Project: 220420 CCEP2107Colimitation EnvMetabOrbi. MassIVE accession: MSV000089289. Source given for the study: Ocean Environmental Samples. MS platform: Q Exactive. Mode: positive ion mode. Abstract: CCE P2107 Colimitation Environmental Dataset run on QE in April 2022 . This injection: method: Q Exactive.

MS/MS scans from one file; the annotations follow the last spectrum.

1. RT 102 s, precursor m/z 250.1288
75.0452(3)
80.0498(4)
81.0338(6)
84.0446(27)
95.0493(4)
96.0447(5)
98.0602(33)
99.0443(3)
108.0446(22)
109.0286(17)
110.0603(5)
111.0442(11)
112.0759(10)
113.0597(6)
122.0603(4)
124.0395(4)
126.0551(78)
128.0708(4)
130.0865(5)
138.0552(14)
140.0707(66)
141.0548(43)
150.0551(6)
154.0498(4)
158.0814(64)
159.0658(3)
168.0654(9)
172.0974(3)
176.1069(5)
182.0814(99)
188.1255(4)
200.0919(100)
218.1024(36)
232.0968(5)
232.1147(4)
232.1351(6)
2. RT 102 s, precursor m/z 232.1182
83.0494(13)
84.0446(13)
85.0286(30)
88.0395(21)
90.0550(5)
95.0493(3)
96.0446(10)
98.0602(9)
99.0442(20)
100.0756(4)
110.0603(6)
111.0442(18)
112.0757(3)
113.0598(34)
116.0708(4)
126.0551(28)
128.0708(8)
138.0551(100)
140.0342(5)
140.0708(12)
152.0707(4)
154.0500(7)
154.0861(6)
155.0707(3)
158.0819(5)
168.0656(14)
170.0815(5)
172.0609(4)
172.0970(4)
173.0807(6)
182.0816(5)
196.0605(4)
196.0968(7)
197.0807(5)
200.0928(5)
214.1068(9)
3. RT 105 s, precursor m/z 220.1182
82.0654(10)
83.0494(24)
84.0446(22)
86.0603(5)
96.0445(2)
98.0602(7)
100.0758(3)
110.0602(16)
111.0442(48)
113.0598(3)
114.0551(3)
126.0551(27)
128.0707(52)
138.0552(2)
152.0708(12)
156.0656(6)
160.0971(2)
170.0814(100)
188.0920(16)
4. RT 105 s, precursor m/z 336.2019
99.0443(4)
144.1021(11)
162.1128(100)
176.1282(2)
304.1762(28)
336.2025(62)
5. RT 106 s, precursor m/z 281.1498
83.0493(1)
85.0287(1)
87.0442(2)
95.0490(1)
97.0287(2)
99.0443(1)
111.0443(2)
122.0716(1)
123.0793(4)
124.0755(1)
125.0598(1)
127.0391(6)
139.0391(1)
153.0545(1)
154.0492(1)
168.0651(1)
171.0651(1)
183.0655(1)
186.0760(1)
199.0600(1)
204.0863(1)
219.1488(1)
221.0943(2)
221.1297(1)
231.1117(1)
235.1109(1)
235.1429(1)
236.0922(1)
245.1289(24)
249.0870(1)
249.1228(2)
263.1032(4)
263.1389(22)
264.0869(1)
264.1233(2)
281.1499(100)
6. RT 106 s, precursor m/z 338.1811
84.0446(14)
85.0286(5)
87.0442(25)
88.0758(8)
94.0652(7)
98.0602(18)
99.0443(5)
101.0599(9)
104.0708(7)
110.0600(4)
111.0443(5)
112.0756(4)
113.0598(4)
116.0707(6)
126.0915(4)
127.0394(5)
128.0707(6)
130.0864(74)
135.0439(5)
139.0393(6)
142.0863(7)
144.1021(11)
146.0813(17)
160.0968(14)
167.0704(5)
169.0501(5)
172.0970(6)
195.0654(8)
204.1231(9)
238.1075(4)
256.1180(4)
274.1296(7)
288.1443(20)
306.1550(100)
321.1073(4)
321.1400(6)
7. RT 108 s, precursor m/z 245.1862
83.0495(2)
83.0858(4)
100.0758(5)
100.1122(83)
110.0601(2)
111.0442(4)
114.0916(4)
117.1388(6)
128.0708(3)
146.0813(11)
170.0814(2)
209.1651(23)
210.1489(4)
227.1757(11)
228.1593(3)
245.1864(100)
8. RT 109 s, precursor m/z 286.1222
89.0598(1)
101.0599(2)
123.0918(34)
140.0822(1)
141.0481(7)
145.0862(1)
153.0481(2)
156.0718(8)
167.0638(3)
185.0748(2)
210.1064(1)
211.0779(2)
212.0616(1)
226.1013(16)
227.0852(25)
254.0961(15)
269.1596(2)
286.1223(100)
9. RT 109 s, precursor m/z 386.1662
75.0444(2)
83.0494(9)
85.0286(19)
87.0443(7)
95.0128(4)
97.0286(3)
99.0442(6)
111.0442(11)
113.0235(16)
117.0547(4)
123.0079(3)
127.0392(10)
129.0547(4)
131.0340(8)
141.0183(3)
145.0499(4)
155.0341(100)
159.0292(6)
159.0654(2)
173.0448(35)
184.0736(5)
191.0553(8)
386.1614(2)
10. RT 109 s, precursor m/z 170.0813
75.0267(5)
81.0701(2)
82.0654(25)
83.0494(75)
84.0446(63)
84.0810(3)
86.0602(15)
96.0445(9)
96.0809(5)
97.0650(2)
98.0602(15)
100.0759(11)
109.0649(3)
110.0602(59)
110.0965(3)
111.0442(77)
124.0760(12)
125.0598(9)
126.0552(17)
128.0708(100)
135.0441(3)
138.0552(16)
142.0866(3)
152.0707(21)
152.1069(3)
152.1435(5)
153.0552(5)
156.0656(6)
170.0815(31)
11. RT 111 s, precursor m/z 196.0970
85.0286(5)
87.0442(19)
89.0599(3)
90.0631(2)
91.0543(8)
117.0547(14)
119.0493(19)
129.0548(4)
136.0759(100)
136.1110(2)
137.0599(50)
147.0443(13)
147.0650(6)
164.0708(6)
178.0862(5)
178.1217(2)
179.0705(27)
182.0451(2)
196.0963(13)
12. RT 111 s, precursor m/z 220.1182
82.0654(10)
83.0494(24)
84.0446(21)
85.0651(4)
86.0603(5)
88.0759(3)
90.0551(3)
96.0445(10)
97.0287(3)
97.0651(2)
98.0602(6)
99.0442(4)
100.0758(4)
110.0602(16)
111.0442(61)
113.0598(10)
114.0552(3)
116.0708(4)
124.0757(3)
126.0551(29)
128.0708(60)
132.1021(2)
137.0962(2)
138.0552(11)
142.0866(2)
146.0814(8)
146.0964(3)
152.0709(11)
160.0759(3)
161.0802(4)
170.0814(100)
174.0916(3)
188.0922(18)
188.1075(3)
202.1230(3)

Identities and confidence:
1 (250.1288): C10H20NO6+; most likely C10H19NO6 as [M+H]+. No structure assigned. Class: Organooxygen compounds.
Peaks:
  m/z 218.1024 C9H16NO5+
  m/z 200.0919 C9H14NO4+
  m/z 182.0814 C9H12NO3+
  m/z 168.0654 C8H10NO3+
  m/z 158.0814 C7H12NO3+
  m/z 150.0551 C8H8NO2+
  m/z 141.0548 C7H9O3+
  m/z 140.0707 C7H10NO2+
  m/z 138.0552 C7H8NO2+
  m/z 130.0865 C6H12NO2+
  m/z 128.0708 C6H10NO2+
  m/z 126.0551 C6H8NO2+
  m/z 122.0603 C7H8NO+
  m/z 113.0597 C6H9O2+
  m/z 112.0759 C6H10NO+
  m/z 111.0442 C6H7O2+
  m/z 110.0603 C6H8NO+
  m/z 109.0286 C6H5O2+
  m/z 108.0446 C6H6NO+
  m/z 98.0602 C5H8NO+
  m/z 96.0447 C5H6NO+
  m/z 95.0493 C6H7O+
  m/z 84.0446 C4H6NO+
  m/z 81.0338 C5H5O+
  m/z 80.0498 C5H6N+
2 (232.1182): Composition C10H18NO5+; not identified further.
Peaks:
  m/z 214.1068 C10H16NO4+
  m/z 200.0928 C9H14NO4+
  m/z 197.0807 C10H13O4+
  m/z 196.0968 C10H14NO3+
  m/z 182.0816 C9H12NO3+
  m/z 173.0807 C8H13O4+
  m/z 172.0970 C8H14NO3+
  m/z 170.0815 C8H12NO3+
  m/z 168.0656 C8H10NO3+
  m/z 158.0819 C7H12NO3+
  m/z 154.0861 C8H12NO2+
  m/z 154.0500 C7H8NO3+
  m/z 140.0708 C7H10NO2+
  m/z 138.0551 C7H8NO2+
  m/z 128.0708 C6H10NO2+
  m/z 126.0551 C6H8NO2+
  m/z 113.0598 C6H9O2+
  m/z 111.0442 C6H7O2+
  m/z 110.0603 C6H8NO+
  m/z 100.0756 C5H10NO+
  m/z 99.0442 C5H7O2+
  m/z 98.0602 C5H8NO+
  m/z 96.0446 C5H6NO+
  m/z 90.0550 C3H8NO2+
  m/z 88.0395 C3H6NO2+
  m/z 85.0286 C4H5O2+
  m/z 84.0446 C4H6NO+
  m/z 83.0494 C5H7O+
3 (220.1182): Composition C9H18NO5+; not identified further. Class: Organooxygen compounds.
Peaks:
  m/z 188.0920 C8H14NO4+
  m/z 170.0814 C8H12NO3+
  m/z 156.0656 C7H10NO3+
  m/z 152.0708 C8H10NO2+
  m/z 128.0707 C6H10NO2+
  m/z 126.0551 C6H8NO2+
  m/z 111.0442 C6H7O2+
  m/z 110.0602 C6H8NO+
  m/z 98.0602 C5H8NO+
  m/z 86.0603 C4H8NO+
  m/z 84.0446 C4H6NO+
  m/z 83.0494 C5H7O+
  m/z 82.0654 C5H8N+
4 (336.2019): Ion formula probably C15H30NO7+.
Peaks:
  m/z 336.2025 C15H30NO7+ (precursor)
  m/z 304.1762 C14H26NO6+
  m/z 162.1128 C7H16NO3+
  m/z 144.1021 C7H14NO2+
5 (281.1498): Composition C14H21N2O4+; not identified further.
Peaks:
  m/z 281.1499 C14H21N2O4+ (precursor)
  m/z 264.1233 C14H18NO4+
  m/z 263.1389 C14H19N2O3+
  m/z 249.1228 C13H17N2O3+
  m/z 245.1289 C14H17N2O2+
  m/z 236.0922 C12H14NO4+
  m/z 219.1488 C13H19N2O+
  m/z 186.0760 C8H12NO4+
  m/z 183.0655 C9H11O4+
  m/z 171.0651 C8H11O4+
  m/z 168.0651 C8H10NO3+
  m/z 153.0545 C8H9O3+
  m/z 139.0391 C7H7O3+
  m/z 127.0391 C6H7O3+
  m/z 124.0755 C7H10NO+
  m/z 111.0443 C6H7O2+
  m/z 99.0443 C5H7O2+
  m/z 97.0287 C5H5O2+
  m/z 95.0490 C6H7O+
  m/z 87.0442 C4H7O2+
  m/z 85.0287 C4H5O2+
  m/z 83.0493 C5H7O+
6 (338.1811): C14H28NO8+; most likely C14H27NO8 as [M+H]+. No structure assigned. Class: Organooxygen compounds.
Peaks:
  m/z 306.1550 C13H24NO7+
  m/z 288.1443 C13H22NO6+
  m/z 274.1296 C12H20NO6+
  m/z 256.1180 C12H18NO5+
  m/z 238.1075 C12H16NO4+
  m/z 204.1231 C9H18NO4+
  m/z 172.0970 C8H14NO3+
  m/z 169.0501 C8H9O4+
  m/z 167.0704 C9H11O3+
  m/z 160.0968 C7H14NO3+
  m/z 146.0813 C6H12NO3+
  m/z 144.1021 C7H14NO2+
  m/z 142.0863 C7H12NO2+
  m/z 139.0393 C7H7O3+
  m/z 135.0439 C8H7O2+
  m/z 130.0864 C6H12NO2+
  m/z 128.0707 C6H10NO2+
  m/z 127.0394 C6H7O3+
  m/z 126.0915 C7H12NO+
  m/z 116.0707 C5H10NO2+
  m/z 113.0598 C6H9O2+
  m/z 112.0756 C6H10NO+
  m/z 111.0443 C6H7O2+
  m/z 110.0600 C6H8NO+
  m/z 104.0708 C4H10NO2+
  m/z 101.0599 C5H9O2+
  m/z 99.0443 C5H7O2+
  m/z 98.0602 C5H8NO+
  m/z 94.0652 C6H8N+
  m/z 88.0758 C4H10NO+
  m/z 87.0442 C4H7O2+
  m/z 85.0286 C4H5O2+
  m/z 84.0446 C4H6NO+
7 (245.1862): C12H25N2O3+; most likely C12H24N2O3 as [M+H]+. No structure assigned.
Chance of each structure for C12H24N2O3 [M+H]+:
  6-(6-aminohexylamino)-6-oxohexanoic acid, NCCCCCCNC(=O)CCCCC(=O)O (in silico) 22%
  something else 78%
Peaks:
  m/z 245.1864 C12H25N2O3+ (precursor)
  m/z 227.1757 C12H23N2O2+
  m/z 210.1489 C12H20NO2+
  m/z 209.1651 C12H21N2O+
  m/z 146.0813 C6H12NO3+
  m/z 117.1388 C6H17N2+
  m/z 114.0916 C6H12NO+
  m/z 111.0442 C6H7O2+
  m/z 100.1122 C6H14N+
  m/z 100.0758 C5H10NO+
  m/z 83.0858 C6H11+
8 (286.1222): C12H20N3O3S+ fits the precursor and fragments; [M+H]+ of C12H19N3O3S. Structure not assigned.
Peaks:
  m/z 286.1223 C12H20N3O3S+ (precursor)
  m/z 254.0961 C11H16N3O2S+
  m/z 227.0852 C10H15N2O2S+
  m/z 226.1013 C10H16N3OS+
  m/z 185.0748 C8H13N2OS+
  m/z 167.0638 C8H11N2S+
  m/z 153.0481 C7H9N2S+
  m/z 141.0481 C6H9N2S+
  m/z 123.0918 C7H11N2+
  m/z 101.0599 C5H9O2+
9 (386.1662): C14H28NO11+; most likely C14H24O11 as [M+NH4]+. No structure assigned. Class: Organooxygen compounds.
Peaks:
  m/z 386.1614 C14H28NO11+ (precursor)
  m/z 191.0553 C7H11O6+
  m/z 173.0448 C7H9O5+
  m/z 159.0292 C6H7O5+
  m/z 155.0341 C7H7O4+
  m/z 145.0499 C6H9O4+
  m/z 131.0340 C5H7O4+
  m/z 129.0547 C6H9O3+
  m/z 127.0392 C6H7O3+
  m/z 113.0235 C5H5O3+
  m/z 111.0442 C6H7O2+
  m/z 99.0442 C5H7O2+
  m/z 95.0128 C5H3O2+
  m/z 87.0443 C4H7O2+
  m/z 85.0286 C4H5O2+
  m/z 83.0494 C5H7O+
10 (170.0813): Composition C8H12NO3+; not identified further. Possibly formed in the source.
Peaks:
  m/z 170.0815 C8H12NO3+ (precursor)
  m/z 156.0656 C7H10NO3+
  m/z 153.0552 C8H9O3+
  m/z 152.0707 C8H10NO2+
  m/z 138.0552 C7H8NO2+
  m/z 128.0708 C6H10NO2+
  m/z 126.0552 C6H8NO2+
  m/z 125.0598 C7H9O2+
  m/z 124.0760 C7H10NO+
  m/z 111.0442 C6H7O2+
  m/z 110.0602 C6H8NO+
  m/z 100.0759 C5H10NO+
  m/z 98.0602 C5H8NO+
  m/z 96.0809 C6H10N+
  m/z 96.0445 C5H6NO+
  m/z 86.0602 C4H8NO+
  m/z 84.0446 C4H6NO+
  m/z 83.0494 C5H7O+
  m/z 82.0654 C5H8N+
11 (196.0970): Tentative: Tyrosine methyl ester (C10H13NO3, [M+H]+), Oc1ccc(CC(N)C(=O)OC)cc1, or a close isomer. Class: Organic acids and derivatives > Carboxylic acids and derivatives.
Peaks:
  m/z 196.0963 C10H14NO3+ (precursor)
  m/z 179.0705 C10H11O3+
  m/z 147.0443 C9H7O2+
  m/z 137.0599 C8H9O2+
  m/z 136.0759 C8H10NO+
  m/z 119.0493 C8H7O+
  m/z 91.0543 C7H7+
12 (220.1182): Composition C9H18NO5+; not identified further. Class: Organooxygen compounds.
Peaks:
  m/z 188.0922 C8H14NO4+
  m/z 170.0814 C8H12NO3+
  m/z 161.0802 C7H13O4+
  m/z 152.0709 C8H10NO2+
  m/z 146.0814 C6H12NO3+
  m/z 138.0552 C7H8NO2+
  m/z 128.0708 C6H10NO2+
  m/z 126.0551 C6H8NO2+
  m/z 113.0598 C6H9O2+
  m/z 111.0442 C6H7O2+
  m/z 110.0602 C6H8NO+
  m/z 100.0758 C5H10NO+
  m/z 98.0602 C5H8NO+
  m/z 96.0445 C5H6NO+
  m/z 86.0603 C4H8NO+
  m/z 85.0651 C5H9O+
  m/z 84.0446 C4H6NO+
  m/z 83.0494 C5H7O+
  m/z 82.0654 C5H8N+
